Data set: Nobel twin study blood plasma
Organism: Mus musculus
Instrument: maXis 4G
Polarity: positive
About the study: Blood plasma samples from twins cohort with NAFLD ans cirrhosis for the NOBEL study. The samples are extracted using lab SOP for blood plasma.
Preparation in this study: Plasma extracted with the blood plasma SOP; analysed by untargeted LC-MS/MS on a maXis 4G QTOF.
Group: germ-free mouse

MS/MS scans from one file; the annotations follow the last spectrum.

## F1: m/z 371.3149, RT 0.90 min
[129.0560, 999] <C6H9O3+> | [147.0667, 388] <C6H11O4+> | [101.0627, 298]
[130.0623, 180] | [111.0483, 149] | [341.2259, 137]
[258.8502, 123] | [253.9804, 121] | [254.9453, 107]
[360.9284, 104] | [306.0082, 95] | [333.9606, 92]
[336.8646, 92] | [223.1443, 90] | [233.8747, 88]
[169.8764, 85] | [170.9912, 83] | [230.0327, 80]
[327.0003, 80] | [341.8442, 80] | [113.1339, 78] <C8H17+>
[115.0382, 78] | [279.1566, 78] | [280.9096, 78]
[285.1089, 78] | [332.8174, 78] | [190.0805, 73]
[222.9346, 73] | [342.2384, 73] | [221.8799, 71]
[241.1730, 71] | [242.1835, 71] | [322.9676, 69]
[342.9372, 69] | [131.0651, 66] | [317.2279, 66]
## F2: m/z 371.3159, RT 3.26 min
[129.0555, 999] <C6H9O3+> | [147.0673, 537] <C6H11O4+> | [101.0608, 232] <C5H9O2+>
[207.0303, 139] | [267.9836, 136] | [141.9315, 121]
[338.9799, 121] | [281.0137, 114] | [326.9810, 104]
[287.0082, 101] | [311.0522, 96] | [245.0291, 94]
[279.0087, 92] | [295.9541, 92] | [83.0239, 89]
[151.9965, 89] | [234.9853, 89] | [260.1972, 89]
[292.9038, 89] | [313.1237, 89] | [315.8940, 87]
[185.1187, 84] <C10H17O3+ loss of C12H26O> | [329.1657, 84] | [129.0298, 82]
[182.9453, 82] | [255.1217, 82] | [143.9852, 79]
[202.9641, 79] | [236.8793, 79] | [274.8937, 79]
[317.0132, 77] | [323.8668, 77] | [132.9978, 74]
[164.9866, 74] | [172.9926, 74] | [260.9312, 74]
## F3: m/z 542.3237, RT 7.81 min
[542.3262, 999] <C28H49NO7P+ precursor> | [184.0741, 516] <C5H15NO4P+> | [498.4981, 466]
[104.1083, 230] <C5H14NO+> | [507.4952, 201] | [369.0296, 94]
[465.0561, 94] | [105.1128, 83] | [211.1352, 83] <C12H19O3+>
[442.4839, 83] | [255.1504, 80] | [181.0236, 78]
[386.4777, 78] | [80.9495, 77] | [461.9457, 77]
[161.0588, 75] | [249.8176, 71] | [485.8616, 70]
[509.4779, 70] | [296.1213, 68] | [407.0771, 68]
[466.4144, 68] | [174.9753, 65] | [139.0115, 63]
[270.8939, 63] | [299.9322, 63] | [518.5032, 63]
[199.1008, 61] <C13H13NO+•> | [201.1649, 61] <C15H21+> | [364.1396, 61]
[468.8315, 61] | [264.9575, 58] | [494.9176, 58]
[308.1678, 56] | [384.9000, 56] | [392.9556, 56]

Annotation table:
F1 (371.3149): Ion formula C22H43O4+; adduct and structure open.
F2 (371.3159): Ion formula C22H43O4+; adduct and structure open.
F3 (542.3237): lysophosphatidylcholine; LPC 20:5; C28H48NO7P; [M+H]+. The chain is known only by its carbons and double bonds.
